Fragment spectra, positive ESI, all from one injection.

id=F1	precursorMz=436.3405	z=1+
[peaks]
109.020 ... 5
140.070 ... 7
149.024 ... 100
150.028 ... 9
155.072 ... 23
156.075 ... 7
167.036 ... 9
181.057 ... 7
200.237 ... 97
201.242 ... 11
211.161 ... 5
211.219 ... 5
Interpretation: No confident match or formula. tR 4.5 min.

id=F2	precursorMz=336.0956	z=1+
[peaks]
102.056 ... 5 C4H8NO2+
173.069 ... 6 C8H10N2NaO+
199.051 ... 31
336.095 ... 100 C16H15N3NaO4+ (precursor)
Interpretation: Likely formula C16H15N3O4 ([M+Na]+, ion C16H15N3NaO4+). Confidence 0.92. tR 3.7 min.

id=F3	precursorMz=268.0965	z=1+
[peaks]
79.000 ... 1
81.071 ... 1 C6H9+
83.087 ... 1
87.045 ... 1 C4H7O2+
89.061 ... 1
95.087 ... 1
97.066 ... 1 C6H9O+
103.076 ... 1
109.102 ... 1
114.092 ... 1
126.093 ... 1
136.063 ... 1
184.112 ... 5 C13H14N+ loss of C3O3
186.223 ... 1
194.901 ... 1
195.014 ... 1
212.107 ... 15 C14H14NO+ loss of C2O2
213.113 ... 4
218.913 ... 1
240.105 ... 1 C15H14NO2+ loss of CO
262.238 ... 1
268.096 ... 100 C16H14NO3+ (precursor)
Interpretation: Composition C16H14NO3+; not identified further. Confidence 0.99. tR 4.7 min.
Ranked candidates for C16H15NO4 [M+H-H2O]+: Coumarin 343, O=C(O)c1cc2cc3c4c(c2oc1=O)CCCN4CCC3, p=0.30; something else, p=0.70

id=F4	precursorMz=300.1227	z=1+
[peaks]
212.107 ... 3
268.096 ... 100 C16H14NO3+ loss of CH4O
269.100 ... 22
286.107 ... 64 C16H16NO4+ loss of CH2
287.110 ... 14
Interpretation: Likely formula C17H17NO4 ([M+H]+, ion C17H18NO4+). Confidence 0.97. tR 4.7 min.
Ranked candidates for C17H17NO4 [M+H]+: COC(=O)c1cc2cc3c4c(c2oc1=O)CCCN4CCC3 (in silico), p=0.20; something else, p=0.80

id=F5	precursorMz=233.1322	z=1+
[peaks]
84.961 ... 2
91.055 ... 40 C7H7+
92.059 ... 4
101.061 ... 1
105.070 ... 21 C8H9+
106.075 ... 2
111.046 ... 2
117.070 ... 16 C9H9+
118.074 ... 1
129.071 ... 3 C10H9+
141.071 ... 2 C11H9+ loss of C7H8
155.072 ... 4
155.087 ... 9 C12H11+ loss of C6H6
171.067 ... 3
173.081 ... 4
178.077 ... 3
191.085 ... 13 C15H11+ loss of C3H6
192.093 ... 4
203.088 ... 3 C16H11+ loss of C2H6
204.093 ... 6
204.935 ... 1
205.101 ... 13 C16H13+ loss of C2H4
206.107 ... 2
210.952 ... 1
217.106 ... 3
218.109 ... 15
219.112 ... 3
233.132 ... 100 C18H17+ (precursor)
Interpretation: Composition C18H17+; not identified further. Confidence 1.00. tR 4.0 min.

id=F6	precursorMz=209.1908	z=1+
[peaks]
80.949 ... 5
81.071 ... 10 C6H9+
83.050 ... 3 C5H7O+
83.087 ... 16 C6H11+
84.961 ... 12
85.066 ... 5 C5H9O+
85.103 ... 16 C6H13+
89.061 ... 12
95.086 ... 28 C7H11+
97.066 ... 5 C6H9O+
103.076 ... 17
107.086 ... 21 C8H11+
109.101 ... 21 C8H13+
110.097 ... 2
111.082 ... 5 C7H11O+ loss of C7H14
118.051 ... 6
119.087 ... 4
121.103 ... 12 C9H13+ loss of C5H12O
125.096 ... 28 C8H13O+ loss of C6H12
133.028 ... 21
133.087 ... 3
135.082 ... 4
135.117 ... 28 C10H15+ loss of C4H10O
136.121 ... 4
149.061 ... 9
149.072 ... 4
149.134 ... 4 C11H17+ loss of C3H8O
150.065 ... 3
151.041 ... 4
153.127 ... 49 C10H17O+ loss of C4H8
154.132 ... 4
167.145 ... 5 C11H19O+ loss of C3H6
191.181 ... 6 C14H23+ loss of H2O
192.104 ... 13
203.941 ... 12
209.190 ... 100 C14H25O+ (precursor)
Interpretation: Composition C14H25O+; not identified further. Confidence 1.00. tR 5.1 min.

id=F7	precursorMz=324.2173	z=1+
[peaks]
81.071 ... 3
83.087 ... 2
89.061 ... 3
95.087 ... 3
102.129 ... 2
111.045 ... 3
135.118 ... 2
149.023 ... 100 C8H5O3+
150.029 ... 9
151.098 ... 5 C6H15O4+
155.072 ... 7 C8H11O3+
173.083 ... 6 C8H13O4+
205.089 ... 9
214.253 ... 12
217.110 ... 6
218.112 ... 5
257.145 ... 3
275.156 ... 6
Interpretation: Likely formula C18H26O4 ([M+NH4]+, ion C18H30NO4+). Likely class: Benzene and substituted derivatives. Confidence 0.91. tR 6.6 min.

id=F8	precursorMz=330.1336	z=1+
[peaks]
284.091 ... 93 C16H14NO4+ loss of C2H6O
285.095 ... 19
286.098 ... 2
302.102 ... 100 C16H16NO5+ loss of C2H4
303.105 ... 22
304.108 ... 3
330.132 ... 2 C18H20NO5+ (precursor)
Interpretation: Likely formula C18H19NO5 ([M+H]+, ion C18H20NO5+). Confidence 0.98. tR 4.0 min.

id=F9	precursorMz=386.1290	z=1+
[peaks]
75.984 ... 3
103.078 ... 4
108.046 ... 7 C6H6NO+
125.060 ... 3 C7H9O2+
156.013 ... 6 C6H6NO2S+
229.108 ... 43 C12H13N4O+
229.978 ... 4
230.116 ... 24
231.124 ... 25 C12H15N4O+
232.929 ... 4
240.999 ... 3
250.942 ... 4
308.843 ... 3
363.254 ... 3
386.128 ... 100 C18H20N5O3S+ (precursor)
Interpretation: Likely formula C18H19N5O3S ([M+H]+, ion C18H20N5O3S+). Confidence 0.97. tR 5.0 min.
Ranked candidates for C18H19N5O3S [M+H]+: Nc1ccc(S(=O)(=O)Nc2nc3ccccc3nc2N2CCOCC2)cc1, p=0.11; something else, p=0.89

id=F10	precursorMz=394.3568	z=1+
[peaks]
85.102 ... 16 C6H13+
89.060 ... 100
90.064 ... 5
107.071 ... 4
133.086 ... 49
146.006 ... 3
149.024 ... 7
150.029 ... 14
177.113 ... 10
195.123 ... 24 C8H19O5+
196.129 ... 4
239.152 ... 6
243.293 ... 3
349.200 ... 5
349.295 ... 38 C19H41O5+ loss of C2H7N
350.303 ... 4
353.899 ... 3
379.315 ... 3
Interpretation: Likely formula C21H44O5 ([M+NH4]+, ion C21H48NO5+). Confidence 0.98. tR 6.6 min.
Ranked candidates for C21H44O5 [M+NH4]+: 2-[2-[2-(2-tridecoxyethoxy)ethoxy]ethoxy]ethanol, CCCCCCCCCCCCCOCCOCCOCCOCCO, p=0.49; something else, p=0.51

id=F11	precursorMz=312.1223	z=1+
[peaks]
84.961 ... 1
89.061 ... 1
103.076 ... 1
138.056 ... 2 C7H8NO2+
210.094 ... 2 C14H12NO+
212.070 ... 8 C13H10NO2+
240.101 ... 18 C15H14NO2+ loss of C3H4O2
241.105 ... 3
248.903 ... 1
266.081 ... 14 C16H12NO3+ loss of C2H6O
267.085 ... 3
284.062 ... 2
284.091 ... 40 C16H14NO4+ loss of C2H4
285.095 ... 9
288.930 ... 1
308.903 ... 1
312.122 ... 100 C18H18NO4+ (precursor)
Interpretation: Likely formula C18H17NO4 ([M+H]+, ion C18H18NO4+). Confidence 0.92. tR 4.0 min.

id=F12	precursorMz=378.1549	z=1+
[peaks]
188.110 ... 8
216.102 ... 100 C13H14NO2+
217.106 ... 24
218.117 ... 10 C13H16NO2+
Interpretation: Composition C19H24NO7+; not identified further. Confidence 0.98. tR 3.6 min.

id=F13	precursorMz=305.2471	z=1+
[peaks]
81.071 ... 7 C6H9+
89.061 ... 9
90.978 ... 37
95.081 ... 6
95.087 ... 28 C7H11+
105.070 ... 6 C8H9+
107.087 ... 5 C8H11+
109.102 ... 23 C8H13+
121.102 ... 9 C9H13+
123.118 ... 8 C9H15+
135.118 ... 32 C10H15+
137.133 ... 6 C10H17+
147.118 ... 6 C11H15+
149.134 ... 9 C11H17+
155.072 ... 7
159.119 ... 6
161.134 ... 8 C12H17+
173.083 ... 22
173.134 ... 9 C13H17+
175.150 ... 12 C13H19+
177.165 ... 12 C13H21+
189.166 ... 6 C14H21+
201.166 ... 32 C15H21+
227.181 ... 6 C17H23+ loss of C3H10O2
254.944 ... 6
259.242 ... 100 C19H31+ loss of CH2O2
260.249 ... 25
269.230 ... 28 C20H29+ loss of 2 H2O
287.210 ... 11
287.242 ... 48
288.243 ... 7
305.246 ... 67 C20H33O2+ (precursor)
Interpretation: Composition C20H33O2+; not identified further. Confidence 1.00. tR 7.9 min.

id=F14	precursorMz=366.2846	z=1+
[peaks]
85.102 ... 26 C6H13+
89.060 ... 100 C4H9O2+
90.978 ... 6
107.072 ... 12 C4H11O3+
133.086 ... 54 C6H13O3+
151.098 ... 5 C6H15O4+
155.071 ... 3
177.114 ... 18 C8H17O4+
183.187 ... 3
195.123 ... 67 C8H19O5+
196.128 ... 4
200.240 ... 18 C13H30N+
215.181 ... 3
215.203 ... 5 C13H27O2+
265.172 ... 3
273.070 ... 3
321.170 ... 3
321.264 ... 48 C17H37O5+ loss of CH3NO
343.160 ... 4
Interpretation: Likely formula C18H36O6 ([M+NH4]+, ion C18H40NO6+). Likely class: Carboxylic acids and derivatives. Confidence 0.97. tR 6.5 min.

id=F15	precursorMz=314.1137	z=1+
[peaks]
89.061 ... 3
103.077 ... 6
110.061 ... 9 C6H8NO+
138.055 ... 100 C7H8NO2+
139.060 ... 10
139.088 ... 9 C7H11N2O+
140.072 ... 3
149.061 ... 3
151.088 ... 7 C8H11N2O+
177.066 ... 27 C9H9N2O2+
232.932 ... 2
250.941 ... 3
297.195 ... 2
308.902 ... 3
Interpretation: Likely formula C16H15N3O4 ([M+H]+, ion C16H16N3O4+). This ion alone may not settle the call. Confidence 0.90. tR 3.7 min.

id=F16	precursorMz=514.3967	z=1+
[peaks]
85.102 ... 23 C6H13+
87.045 ... 4 C4H7O2+
89.060 ... 100 C4H9O2+
90.064 ... 3
117.092 ... 8 C6H13O2+
133.086 ... 63 C6H13O3+
134.091 ... 2
177.112 ... 17 C8H17O4+
200.238 ... 26 C13H30N+
201.243 ... 11
215.204 ... 8 C13H27O2+
221.141 ... 2
259.229 ... 4
297.691 ... 2
371.233 ... 3
434.993 ... 2
497.379 ... 11
Interpretation: Composition C25H56NO9+; not identified further. Likely class: Organooxygen compounds. Confidence 1.00. tR 5.7 min.

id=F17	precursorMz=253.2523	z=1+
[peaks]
79.055 ... 7 C6H7+
81.070 ... 86 C6H9+
83.086 ... 61 C6H11+
85.066 ... 21 C5H9O+
85.102 ... 35 C6H13+
87.045 ... 7
89.061 ... 28
93.071 ... 25 C7H9+
95.086 ... 100 C7H11+
97.065 ... 14 C6H9O+
97.102 ... 60 C7H13+
99.081 ... 47 C6H11O+
100.085 ... 7
103.076 ... 38
107.087 ... 23 C8H11+
109.101 ... 75 C8H13+
111.118 ... 22 C8H15+
113.097 ... 11 C7H13O+
115.113 ... 7 C7H15O+
121.101 ... 42 C9H13+
123.117 ... 42 C9H15+
125.097 ... 7 C8H13O+
127.112 ... 9 C8H15O+
133.087 ... 8
133.102 ... 8
135.118 ... 29 C10H15+
137.134 ... 26 C10H17+
149.134 ... 20
151.150 ... 8 C11H19+
213.037 ... 58
214.219 ... 8
219.211 ... 34 C16H27+ loss of CH6O
225.224 ... 6 C15H29O+ loss of C2H4
235.244 ... 8 C17H31+ loss of H2O
237.223 ... 8 C16H29O+ loss of CH4
253.256 ... 18 C17H33O+ (precursor)
Interpretation: Composition C17H33O+; not identified further. Confidence 1.00. tR 7.0 min.

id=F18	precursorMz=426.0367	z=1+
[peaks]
108.046 ... 20 C6H6NO+
116.029 ... 6 C3H6N3S+
140.070 ... 8
156.011 ... 100 C6H6NO2S+
156.082 ... 12 C11H10N+
157.016 ... 5
183.093 ... 5
269.111 ... 4
329.032 ... 37
426.042 ... 7 C15H16N5O4S3+ (precursor)
Interpretation: Likely formula C15H15N5O4S3 ([M+H]+, ion C15H16N5O4S3+). Confidence 0.98. tR 3.5 min.
Ranked candidates for C15H15N5O4S3 [M+H]+: Cc1nnc(NS(=O)(=O)c2ccc(NS(=O)(=O)c3ccc(N)cc3)cc2)s1 (in silico), p=0.22; something else, p=0.78

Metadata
MS platform: Q Exactive
Study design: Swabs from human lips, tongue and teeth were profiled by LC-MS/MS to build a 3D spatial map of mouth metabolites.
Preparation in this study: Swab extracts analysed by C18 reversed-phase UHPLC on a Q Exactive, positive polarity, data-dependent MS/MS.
Run details: run type: standard; method: C18 RP-UHPLC, Q Exactive, positive mode
Dataset: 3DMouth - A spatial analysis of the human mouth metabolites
